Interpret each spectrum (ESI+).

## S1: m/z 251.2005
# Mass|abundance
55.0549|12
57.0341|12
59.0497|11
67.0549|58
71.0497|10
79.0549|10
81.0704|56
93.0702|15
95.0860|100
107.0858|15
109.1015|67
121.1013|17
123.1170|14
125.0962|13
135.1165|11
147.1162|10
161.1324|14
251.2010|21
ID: Assigned ions: 109.1015 C8H13+, 95.0860 C7H11+. Ion formula C16H27O2+; adduct and structure open. Likely class: Fatty Acyls. (p = 1.00). Eluted at 11.4 min.

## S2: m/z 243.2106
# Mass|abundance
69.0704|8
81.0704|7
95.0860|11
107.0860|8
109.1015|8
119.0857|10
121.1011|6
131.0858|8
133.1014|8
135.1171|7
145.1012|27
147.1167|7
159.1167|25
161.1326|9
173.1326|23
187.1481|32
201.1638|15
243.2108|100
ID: Fragments: 187.1481 C14H19+, 173.1326 C13H17+, 159.1167 C12H15+, 145.1012 C11H13+. Ion formula C18H27+; adduct and structure open. (p = 1.00). Eluted at 11.4 min.
Ranked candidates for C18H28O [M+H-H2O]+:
CCC=CCC=CCC=CC=CC(O)CC=CCC (in silico), p=0.04
CCC=CCC=CC=CC(O)CC=CCC=CCC (in silico), p=0.03
CCC=CCC=CCC=CCC=CC=CC(O)CC (in silico), p=0.03
other, p=0.90

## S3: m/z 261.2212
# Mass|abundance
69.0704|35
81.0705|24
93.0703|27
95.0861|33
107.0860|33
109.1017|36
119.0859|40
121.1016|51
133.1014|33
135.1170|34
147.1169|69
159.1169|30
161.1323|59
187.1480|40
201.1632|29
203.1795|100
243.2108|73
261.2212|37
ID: Main product ions: 243.2108 C18H27+, 203.1795 C15H23+, 161.1323 C12H17+, 147.1169 C11H15+. Ion formula C18H29O+; adduct and structure open. (p = 1.00). Eluted at 11.4 min.

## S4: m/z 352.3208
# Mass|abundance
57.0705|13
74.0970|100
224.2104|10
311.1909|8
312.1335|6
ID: Ion formula C22H42NO2+; adduct and structure open. (p = 0.99). Eluted at 11.4 min.

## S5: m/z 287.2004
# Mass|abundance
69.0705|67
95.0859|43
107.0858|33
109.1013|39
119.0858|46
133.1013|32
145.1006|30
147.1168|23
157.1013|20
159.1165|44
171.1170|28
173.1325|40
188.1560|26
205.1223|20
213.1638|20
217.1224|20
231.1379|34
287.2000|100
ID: Fragments: 119.0858 C9H11+, 69.0705 C5H9+. Ion formula C19H27O2+; adduct and structure open. (p = 1.00). Eluted at 11.4 min.

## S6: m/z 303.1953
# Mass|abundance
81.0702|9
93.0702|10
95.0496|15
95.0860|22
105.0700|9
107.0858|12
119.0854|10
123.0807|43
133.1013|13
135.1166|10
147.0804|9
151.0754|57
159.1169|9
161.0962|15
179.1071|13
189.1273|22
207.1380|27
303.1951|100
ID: Fragments: 207.1380 C13H19O2+, 151.0754 C9H11O2+, 123.0807 C8H11O+, 95.0860 C7H11+. Ion formula C19H27O3+; adduct and structure open. (p = 1.00). Eluted at 11.4 min.

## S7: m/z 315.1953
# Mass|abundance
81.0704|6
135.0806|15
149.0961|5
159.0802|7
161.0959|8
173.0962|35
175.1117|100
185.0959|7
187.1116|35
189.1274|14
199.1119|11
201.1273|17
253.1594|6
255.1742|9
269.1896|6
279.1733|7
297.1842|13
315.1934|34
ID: Assigned ions: 187.1116 C13H15O+, 175.1117 C12H15O+, 173.0962 C12H13O+. Ion formula C20H27O3+; adduct and structure open. (p = 1.00). Eluted at 11.4 min.
Ranked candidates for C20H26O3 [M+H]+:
4-Oxoretinoic acid, CC(C=CC1=C(C)C(=O)CCC1(C)C)=CC=CC(C)=CC(=O)O, p=0.15
other, p=0.85

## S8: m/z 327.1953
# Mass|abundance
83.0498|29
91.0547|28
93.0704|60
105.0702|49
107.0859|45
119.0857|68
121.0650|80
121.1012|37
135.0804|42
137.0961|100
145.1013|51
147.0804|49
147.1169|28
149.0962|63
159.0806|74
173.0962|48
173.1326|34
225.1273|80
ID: Fragments: 225.1273 C16H17O+, 137.0961 C9H13O+, 121.0650 C8H9O+. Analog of Exemestane (C=C1CC2C(CCC3(C)C(=O)CCC23)C2(C)C=CC(=O)C=C12); mass difference +30.0106, +CH2O. Ion C21H27O3+, neutral C21H26O3. The scaffold is a hypothesis. Eluted at 11.4 min.

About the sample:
Source: Synechococcus elongatus PCC 7942
Instrument: Q Exactive HF
Preparation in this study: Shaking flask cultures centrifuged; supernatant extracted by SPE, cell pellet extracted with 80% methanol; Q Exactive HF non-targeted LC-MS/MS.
Study design: Twenty cyanobacterial strains were grown in shaking flasks to build reference metabolomes for microbeMASST. Supernatants were extracted by solid phase extraction and cell pellets with 80% methanol, so each strain is measured in two extract types.
Material: culture supernatant
Extract: solid phase extraction
Setting: shaking flask culture
Study: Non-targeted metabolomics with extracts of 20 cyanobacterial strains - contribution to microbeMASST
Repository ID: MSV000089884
